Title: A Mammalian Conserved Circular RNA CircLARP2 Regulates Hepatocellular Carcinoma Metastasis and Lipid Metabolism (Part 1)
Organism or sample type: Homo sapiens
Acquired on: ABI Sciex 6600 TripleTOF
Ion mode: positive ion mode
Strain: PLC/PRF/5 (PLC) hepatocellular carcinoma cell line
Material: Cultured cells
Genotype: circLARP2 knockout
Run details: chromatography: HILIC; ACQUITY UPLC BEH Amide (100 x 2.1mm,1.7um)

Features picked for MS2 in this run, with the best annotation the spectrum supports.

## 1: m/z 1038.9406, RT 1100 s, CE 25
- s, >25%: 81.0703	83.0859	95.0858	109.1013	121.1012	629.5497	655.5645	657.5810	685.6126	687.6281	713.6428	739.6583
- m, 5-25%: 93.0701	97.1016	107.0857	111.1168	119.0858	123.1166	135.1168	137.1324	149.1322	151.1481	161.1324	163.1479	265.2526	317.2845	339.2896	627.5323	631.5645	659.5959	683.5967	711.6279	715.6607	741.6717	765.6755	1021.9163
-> Ion C67H124NO6+, likely [M+NH4]+ of C67H120O6; structure open. Class: Glycerolipids. (p = 0.97).
Peak assignments: 81.0703 C6H9+; 83.0859 C6H11+; 93.0701 C7H9+; 95.0858 C7H11+; 97.1016 C7H13+; 107.0857 C8H11+; 109.1013 C8H13+; 111.1168 C8H15+; 119.0858 C9H11+; 121.1012 C9H13+; 123.1166 C9H15+; 135.1168 C10H15+; 137.1324 C10H17+; 149.1322 C11H17+; 151.1481 C11H19+; 161.1324 C12H17+; 163.1479 C12H19+; 265.2526 C18H33O+; 317.2845 C22H37O+; 339.2896 C21H39O3+; 629.5497 C41H73O4+; 631.5645 C41H75O4+; 655.5645 C43H75O4+; 657.5810 C43H77O4+; 659.5959 C43H79O4+; 683.5967 C45H79O4+; 685.6126 C45H81O4+; 687.6281 C45H83O4+; 711.6279 C47H83O4+; 713.6428 C47H85O4+; 715.6607 C47H87O4+; 739.6583 C49H87O4+; 765.6755 C51H89O4+; 1021.9163 C67H121O6+

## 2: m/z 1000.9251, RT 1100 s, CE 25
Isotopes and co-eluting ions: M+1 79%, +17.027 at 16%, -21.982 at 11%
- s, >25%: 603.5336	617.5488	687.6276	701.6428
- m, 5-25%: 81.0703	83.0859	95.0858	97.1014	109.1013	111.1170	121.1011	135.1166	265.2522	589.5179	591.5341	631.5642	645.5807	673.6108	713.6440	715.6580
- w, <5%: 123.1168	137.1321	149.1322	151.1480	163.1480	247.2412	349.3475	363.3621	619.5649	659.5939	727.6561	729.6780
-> Level 3: TG 61:3 | C64H118O6 | [M+NH4]+.
Peak assignments: 81.0703 C6H9+; 83.0859 C6H11+; 95.0858 C7H11+; 97.1014 C7H13+; 109.1013 C8H13+; 111.1170 C8H15+; 121.1011 C9H13+; 123.1168 C9H15+; 135.1166 C10H15+; 265.2522 C18H33O+; 589.5179 C38H69O4+; 591.5341 C38H71O4+; 603.5336 C39H71O4+; 617.5488 C40H73O4+; 645.5807 C42H77O4+; 687.6276 C45H83O4+; 701.6428 C46H85O4+; 713.6440 C47H85O4+

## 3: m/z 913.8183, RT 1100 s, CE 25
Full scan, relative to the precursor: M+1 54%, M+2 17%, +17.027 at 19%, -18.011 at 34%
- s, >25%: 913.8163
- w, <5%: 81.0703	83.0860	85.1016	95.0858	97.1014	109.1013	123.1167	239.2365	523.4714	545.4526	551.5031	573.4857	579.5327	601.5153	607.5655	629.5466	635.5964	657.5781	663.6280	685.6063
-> Ion C57H110NaO6+, likely [M+Na]+ of C57H110O6; structure open. Class: Glycerolipids. (p = 0.97).
Peak assignments: 81.0703 C6H9+; 83.0860 C6H11+; 85.1016 C6H13+; 95.0858 C7H11+; 97.1014 C7H13+; 109.1013 C8H13+; 123.1167 C9H15+; 239.2365 C16H31O+; 573.4857 C35H66NaO4+; 579.5327 C35H72NaO4+; 601.5153 C37H70NaO4+; 629.5466 C39H74NaO4+; 657.5781 C41H78NaO4+; 913.8163 C57H110NaO6+ (precursor)

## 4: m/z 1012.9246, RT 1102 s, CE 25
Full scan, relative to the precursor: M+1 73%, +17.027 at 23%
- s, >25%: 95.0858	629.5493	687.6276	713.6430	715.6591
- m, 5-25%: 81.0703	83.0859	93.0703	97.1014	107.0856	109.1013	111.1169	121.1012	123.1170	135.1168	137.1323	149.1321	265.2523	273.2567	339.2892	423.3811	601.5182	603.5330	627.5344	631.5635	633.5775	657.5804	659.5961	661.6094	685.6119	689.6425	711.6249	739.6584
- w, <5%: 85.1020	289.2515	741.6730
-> Level 3: TG 62:4 | C65H118O6 | [M+NH4]+. Only the total of carbons and double bonds is known.
Peak assignments: 81.0703 C6H9+; 83.0859 C6H11+; 85.1020 C6H13+; 93.0703 C7H9+; 95.0858 C7H11+; 97.1014 C7H13+; 107.0856 C8H11+; 109.1013 C8H13+; 111.1169 C8H15+; 121.1012 C9H13+; 123.1170 C9H15+; 135.1168 C10H15+; 137.1323 C10H17+; 149.1321 C11H17+; 265.2523 C18H33O+; 339.2892 C21H39O3+; 601.5182 C39H69O4+; 627.5344 C41H71O4+; 629.5493 C41H73O4+; 657.5804 C43H77O4+; 659.5961 C43H79O4+; 685.6119 C45H81O4+; 687.6276 C45H83O4+; 713.6430 C47H85O4+; 715.6591 C47H87O4+; 739.6584 C49H87O4+

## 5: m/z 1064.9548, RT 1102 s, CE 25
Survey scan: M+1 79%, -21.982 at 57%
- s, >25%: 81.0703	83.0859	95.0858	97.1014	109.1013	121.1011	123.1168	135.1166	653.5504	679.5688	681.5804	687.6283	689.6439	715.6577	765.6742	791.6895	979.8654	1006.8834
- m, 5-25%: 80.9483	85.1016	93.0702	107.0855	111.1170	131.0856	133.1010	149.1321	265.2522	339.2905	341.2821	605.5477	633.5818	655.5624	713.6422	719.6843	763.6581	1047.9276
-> Ion formula C69H126NO6+; adduct and structure open. Class: Glycerolipids. (p = 0.97).
Peak assignments: 81.0703 C6H9+; 83.0859 C6H11+; 85.1016 C6H13+; 93.0702 C7H9+; 95.0858 C7H11+; 97.1014 C7H13+; 107.0855 C8H11+; 109.1013 C8H13+; 111.1170 C8H15+; 121.1011 C9H13+; 123.1168 C9H15+; 131.0856 C10H11+; 133.1010 C10H13+; 135.1166 C10H15+; 149.1321 C11H17+; 265.2522 C18H33O+; 339.2905 C21H39O3+; 633.5818 C41H77O4+; 653.5504 C43H73O4+; 679.5688 C45H75O4+; 681.5804 C45H77O4+; 687.6283 C45H83O4+; 689.6439 C45H85O4+; 763.6581 C51H87O4+; 765.6742 C51H89O4+; 791.6895 C53H91O4+; 1006.8834 C65H116NO6+

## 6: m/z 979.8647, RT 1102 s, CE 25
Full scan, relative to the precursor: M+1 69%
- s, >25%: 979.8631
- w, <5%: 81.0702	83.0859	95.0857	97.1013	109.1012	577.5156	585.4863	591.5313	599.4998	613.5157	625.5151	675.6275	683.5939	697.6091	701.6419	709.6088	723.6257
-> Ion C62H116NaO6+, likely [M+Na]+ of C62H116O6; structure open. Class: Glycerolipids. (p = 0.97).
Peak assignments: 81.0702 C6H9+; 83.0859 C6H11+; 95.0857 C7H11+; 97.1013 C7H13+; 109.1012 C8H13+; 577.5156 C35H70NaO4+; 591.5313 C36H72NaO4+; 599.4998 C37H68NaO4+; 613.5157 C38H70NaO4+; 683.5939 C43H80NaO4+; 697.6091 C44H82NaO4+; 701.6419 C44H86NaO4+; 709.6088 C45H82NaO4+; 723.6257 C46H84NaO4+; 979.8631 C62H116NaO6+ (precursor)

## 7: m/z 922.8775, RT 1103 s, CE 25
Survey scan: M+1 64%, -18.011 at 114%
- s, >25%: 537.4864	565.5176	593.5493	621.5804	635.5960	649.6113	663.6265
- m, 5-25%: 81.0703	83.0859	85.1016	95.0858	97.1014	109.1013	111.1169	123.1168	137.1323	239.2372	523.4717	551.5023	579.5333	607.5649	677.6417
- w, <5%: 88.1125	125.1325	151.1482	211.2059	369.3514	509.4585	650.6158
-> Lipid: TG 55:0 (C58H112O6, [M+NH4]+).
Peak assignments: 81.0703 C6H9+; 83.0859 C6H11+; 85.1016 C6H13+; 95.0858 C7H11+; 97.1014 C7H13+; 109.1013 C8H13+; 111.1169 C8H15+; 123.1168 C9H15+; 125.1325 C9H17+; 137.1323 C10H17+; 151.1482 C11H19+; 239.2372 C16H31O+; 523.4717 C33H63O4+; 551.5023 C35H67O4+; 593.5493 C38H73O4+; 607.5649 C39H75O4+; 621.5804 C40H77O4+; 635.5960 C41H79O4+

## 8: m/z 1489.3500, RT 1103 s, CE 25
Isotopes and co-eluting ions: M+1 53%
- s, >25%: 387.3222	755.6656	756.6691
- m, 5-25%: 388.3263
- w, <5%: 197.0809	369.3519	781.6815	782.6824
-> No annotation.

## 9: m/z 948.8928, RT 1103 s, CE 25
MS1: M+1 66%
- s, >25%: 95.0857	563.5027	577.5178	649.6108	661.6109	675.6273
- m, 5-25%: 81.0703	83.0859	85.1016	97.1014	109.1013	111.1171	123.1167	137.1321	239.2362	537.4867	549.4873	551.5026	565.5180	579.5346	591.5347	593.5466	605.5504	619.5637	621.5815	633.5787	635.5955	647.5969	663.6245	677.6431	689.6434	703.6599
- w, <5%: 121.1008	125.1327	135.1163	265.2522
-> [M+NH4]+ of TG 57:1, C60H114O6 (rule-based lipid annotation).
Peak assignments: 81.0703 C6H9+; 83.0859 C6H11+; 85.1016 C6H13+; 95.0857 C7H11+; 97.1014 C7H13+; 109.1013 C8H13+; 111.1171 C8H15+; 123.1167 C9H15+; 137.1321 C10H17+; 265.2522 C18H33O+; 537.4867 C34H65O4+; 549.4873 C35H65O4+; 551.5026 C35H67O4+; 563.5027 C36H67O4+; 565.5180 C36H69O4+; 577.5178 C37H69O4+; 579.5346 C37H71O4+; 591.5347 C38H71O4+; 605.5504 C39H73O4+; 621.5815 C40H77O4+; 647.5969 C42H79O4+; 675.6273 C44H83O4+; 677.6431 C44H85O4+; 689.6434 C45H85O4+; 703.6599 C46H87O4+

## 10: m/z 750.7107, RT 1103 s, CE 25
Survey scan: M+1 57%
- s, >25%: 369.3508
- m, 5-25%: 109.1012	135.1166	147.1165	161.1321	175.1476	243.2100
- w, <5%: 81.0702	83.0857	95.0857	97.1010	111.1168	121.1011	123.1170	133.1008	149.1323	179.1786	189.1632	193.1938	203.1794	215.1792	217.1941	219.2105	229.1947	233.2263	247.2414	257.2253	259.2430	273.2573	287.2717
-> Lipid: CE 24:2 (C51H88O2, [M+NH4]+). Double-bond position and branching are not determined.
Peak assignments: 95.0857 C7H11+; 109.1012 C8H13+; 135.1166 C10H15+; 147.1165 C11H15+; 149.1323 C11H17+; 161.1321 C12H17+; 175.1476 C13H19+; 189.1632 C14H21+; 215.1792 C16H23+; 233.2263 C17H29+; 243.2100 C18H27+; 259.2430 C19H31+; 369.3508 C27H45+

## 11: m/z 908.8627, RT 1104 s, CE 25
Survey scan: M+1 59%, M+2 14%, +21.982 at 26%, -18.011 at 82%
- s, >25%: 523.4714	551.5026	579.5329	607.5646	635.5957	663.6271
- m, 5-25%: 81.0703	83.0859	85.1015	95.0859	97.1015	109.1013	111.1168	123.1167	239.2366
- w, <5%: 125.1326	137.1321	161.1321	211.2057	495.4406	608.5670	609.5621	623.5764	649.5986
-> Level 3: TG 54:0 | C57H110O6 | [M+NH4]+.
Peak assignments: 81.0703 C6H9+; 83.0859 C6H11+; 85.1015 C6H13+; 95.0859 C7H11+; 97.1015 C7H13+; 109.1013 C8H13+; 111.1168 C8H15+; 123.1167 C9H15+; 137.1321 C10H17+; 239.2366 C16H31O+; 523.4714 C33H63O4+; 551.5026 C35H67O4+; 607.5646 C39H75O4+; 663.6271 C43H83O4+

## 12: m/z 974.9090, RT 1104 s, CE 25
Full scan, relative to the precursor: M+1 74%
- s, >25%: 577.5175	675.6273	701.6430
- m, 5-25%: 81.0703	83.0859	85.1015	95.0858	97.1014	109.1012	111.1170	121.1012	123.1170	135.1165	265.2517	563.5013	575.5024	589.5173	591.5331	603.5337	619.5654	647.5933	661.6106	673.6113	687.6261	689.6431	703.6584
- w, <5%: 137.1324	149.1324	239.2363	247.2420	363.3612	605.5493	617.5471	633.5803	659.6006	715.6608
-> triacylglycerol; TG 59:2; C62H116O6; [M+NH4]+.
Peak assignments: 81.0703 C6H9+; 83.0859 C6H11+; 85.1015 C6H13+; 95.0858 C7H11+; 97.1014 C7H13+; 109.1012 C8H13+; 111.1170 C8H15+; 121.1012 C9H13+; 123.1170 C9H15+; 135.1165 C10H15+; 575.5024 C37H67O4+; 603.5337 C39H71O4+; 605.5493 C39H73O4+; 619.5654 C40H75O4+; 675.6273 C44H83O4+; 689.6431 C45H85O4+; 701.6430 C46H85O4+; 703.6584 C46H87O4+

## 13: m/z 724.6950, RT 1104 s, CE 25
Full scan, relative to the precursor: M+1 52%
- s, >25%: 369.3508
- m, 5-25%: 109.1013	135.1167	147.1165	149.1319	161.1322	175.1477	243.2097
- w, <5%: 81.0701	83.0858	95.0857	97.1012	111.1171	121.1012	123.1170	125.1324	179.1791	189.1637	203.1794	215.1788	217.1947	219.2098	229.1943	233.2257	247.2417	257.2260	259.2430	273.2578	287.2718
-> Lipid: CE 22:1 (C49H86O2, [M+NH4]+).
Peak assignments: 95.0857 C7H11+; 109.1013 C8H13+; 121.1012 C9H13+; 135.1167 C10H15+; 147.1165 C11H15+; 149.1319 C11H17+; 161.1322 C12H17+; 175.1477 C13H19+; 233.2257 C17H29+; 369.3508 C27H45+

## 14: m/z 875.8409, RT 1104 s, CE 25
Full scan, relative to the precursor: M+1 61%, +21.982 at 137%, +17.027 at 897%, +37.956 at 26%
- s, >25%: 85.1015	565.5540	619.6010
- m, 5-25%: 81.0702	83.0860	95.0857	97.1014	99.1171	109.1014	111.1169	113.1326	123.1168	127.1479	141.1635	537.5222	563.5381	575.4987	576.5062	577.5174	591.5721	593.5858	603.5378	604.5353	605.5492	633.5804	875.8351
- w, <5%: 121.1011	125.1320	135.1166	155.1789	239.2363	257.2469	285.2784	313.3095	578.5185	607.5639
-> Tentative composition C57H111O5+.
Peak assignments: 81.0702 C6H9+; 83.0860 C6H11+; 85.1015 C6H13+; 95.0857 C7H11+; 97.1014 C7H13+; 99.1171 C7H15+; 109.1014 C8H13+; 111.1169 C8H15+; 113.1326 C8H17+; 121.1011 C9H13+; 123.1168 C9H15+; 127.1479 C9H19+; 135.1166 C10H15+; 141.1635 C10H21+; 239.2363 C16H31O+; 257.2469 C16H33O2+; 313.3095 C20H41O2+; 591.5721 C39H75O3+; 593.5858 C39H77O3+; 605.5492 C39H73O4+; 619.6010 C41H79O3+; 633.5804 C41H77O4+; 875.8351 C57H111O5+ (precursor)

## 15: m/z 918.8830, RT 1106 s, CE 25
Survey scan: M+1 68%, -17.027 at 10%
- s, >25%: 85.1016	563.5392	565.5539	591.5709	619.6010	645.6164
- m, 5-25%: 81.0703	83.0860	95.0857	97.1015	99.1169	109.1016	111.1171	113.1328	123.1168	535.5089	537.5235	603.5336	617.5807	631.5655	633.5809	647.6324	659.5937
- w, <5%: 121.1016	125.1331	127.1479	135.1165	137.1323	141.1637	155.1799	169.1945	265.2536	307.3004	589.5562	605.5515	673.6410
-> Ion C59H116NO5+, likely [M+NH4]+ of C59H112O5; structure open. (p = 0.92).
Peak assignments: 81.0703 C6H9+; 83.0860 C6H11+; 85.1016 C6H13+; 95.0857 C7H11+; 97.1015 C7H13+; 99.1169 C7H15+; 109.1016 C8H13+; 111.1171 C8H15+; 113.1328 C8H17+; 123.1168 C9H15+; 125.1331 C9H17+; 127.1479 C9H19+; 137.1323 C10H17+; 155.1799 C11H23+; 535.5089 C35H67O3+; 537.5235 C35H69O3+; 563.5392 C37H71O3+; 591.5709 C39H75O3+; 605.5515 C39H73O4+; 619.6010 C41H79O3+; 633.5809 C41H77O4+; 647.6324 C43H83O3+

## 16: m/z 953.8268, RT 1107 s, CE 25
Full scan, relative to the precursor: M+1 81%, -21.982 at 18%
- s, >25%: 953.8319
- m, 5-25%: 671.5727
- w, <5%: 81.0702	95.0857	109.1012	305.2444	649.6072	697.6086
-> Unknown.

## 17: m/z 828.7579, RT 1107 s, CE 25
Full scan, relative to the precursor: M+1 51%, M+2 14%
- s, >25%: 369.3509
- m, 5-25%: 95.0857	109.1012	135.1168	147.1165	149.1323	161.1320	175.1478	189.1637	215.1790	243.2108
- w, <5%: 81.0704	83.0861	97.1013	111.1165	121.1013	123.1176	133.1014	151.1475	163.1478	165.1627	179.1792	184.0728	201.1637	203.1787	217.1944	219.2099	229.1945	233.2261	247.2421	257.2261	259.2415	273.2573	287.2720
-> Lipid CE 30:5 (C57H94O2, [M+NH4]+); chains and positions are not fixed. (p = 0.92).
Peak assignments: 81.0704 C6H9+; 95.0857 C7H11+; 109.1012 C8H13+; 135.1168 C10H15+; 147.1165 C11H15+; 149.1323 C11H17+; 161.1320 C12H17+; 175.1478 C13H19+; 189.1637 C14H21+; 203.1787 C15H23+; 215.1790 C16H23+; 233.2261 C17H29+; 243.2108 C18H27+; 259.2415 C19H31+; 369.3509 C27H45+

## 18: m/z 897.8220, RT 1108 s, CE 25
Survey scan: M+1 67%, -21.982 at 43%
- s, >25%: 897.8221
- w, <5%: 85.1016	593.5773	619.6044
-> Tentative composition C57H110NaO5+.
Peak assignments: 85.1016 C6H13+; 619.6044 C41H79O3+; 897.8221 C57H110NaO5+ (precursor)
